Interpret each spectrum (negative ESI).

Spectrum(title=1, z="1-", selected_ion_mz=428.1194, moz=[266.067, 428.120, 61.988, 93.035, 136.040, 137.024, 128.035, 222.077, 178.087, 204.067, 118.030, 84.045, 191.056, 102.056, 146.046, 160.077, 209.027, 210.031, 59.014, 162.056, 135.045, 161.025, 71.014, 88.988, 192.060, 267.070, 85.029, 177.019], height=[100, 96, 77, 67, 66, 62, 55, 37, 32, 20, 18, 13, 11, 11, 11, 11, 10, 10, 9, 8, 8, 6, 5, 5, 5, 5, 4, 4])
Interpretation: Ion formula C18H22NO11-; adduct and structure open. Likely class: Carboxylic acids and derivatives. Confidence 0.99. Collision energy 27.5.
Peak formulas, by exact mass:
  m/z 59.014 C2H3O2-
  m/z 71.014 C3H3O2-
  m/z 84.045 C4H6NO-
  m/z 85.029 C4H5O2-
  m/z 88.988 C2HO4-
  m/z 93.035 C6H5O-
  m/z 102.056 C4H8NO2-
  m/z 118.030 C7H4NO-
  m/z 128.035 C5H6NO3-
  m/z 135.045 C8H7O2-
  m/z 136.040 C7H6NO2-
  m/z 137.024 C7H5O3-
  m/z 146.046 C5H8NO4-
  m/z 160.077 C10H10NO-
  m/z 161.025 C9H5O3-
  m/z 162.056 C9H8NO2-
  m/z 177.019 C9H5O4-
  m/z 178.087 C10H12NO2-
  m/z 191.056 C7H11O6-
  m/z 204.067 C11H10NO3-
  m/z 222.077 C11H12NO4-
  m/z 266.067 C12H12NO6-
  m/z 428.120 precursor

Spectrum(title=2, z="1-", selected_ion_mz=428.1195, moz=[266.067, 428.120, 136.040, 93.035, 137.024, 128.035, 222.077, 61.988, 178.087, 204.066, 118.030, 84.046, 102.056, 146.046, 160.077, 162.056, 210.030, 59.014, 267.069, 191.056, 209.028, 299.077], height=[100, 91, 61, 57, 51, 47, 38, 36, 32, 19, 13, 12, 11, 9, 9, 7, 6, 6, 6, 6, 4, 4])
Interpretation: Ion formula C18H22NO11-; adduct and structure open. Likely class: Carboxylic acids and derivatives. Confidence 0.99. Collision energy 27.5.
Peak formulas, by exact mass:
  m/z 59.014 C2H3O2-
  m/z 84.046 C4H6NO-
  m/z 93.035 C6H5O-
  m/z 102.056 C4H8NO2-
  m/z 118.030 C7H4NO-
  m/z 128.035 C5H6NO3-
  m/z 136.040 C7H6NO2-
  m/z 137.024 C7H5O3-
  m/z 146.046 C5H8NO4-
  m/z 160.077 C10H10NO-
  m/z 162.056 C9H8NO2-
  m/z 178.087 C10H12NO2-
  m/z 191.056 C7H11O6-
  m/z 204.066 C11H10NO3-
  m/z 222.077 C11H12NO4-
  m/z 266.067 C12H12NO6-
  m/z 428.120 precursor

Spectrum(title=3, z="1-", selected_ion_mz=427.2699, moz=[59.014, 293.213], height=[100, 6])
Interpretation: Ion formula C23H39O7-; adduct and structure open. Confidence 0.98. Collision energy 27.5.
Peak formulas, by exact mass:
  m/z 59.014 C2H3O2-
  m/z 293.213 C18H29O3-

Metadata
Species named by the depositors: Zanthoxylum armatum
Instrument: Q Exactive
Title: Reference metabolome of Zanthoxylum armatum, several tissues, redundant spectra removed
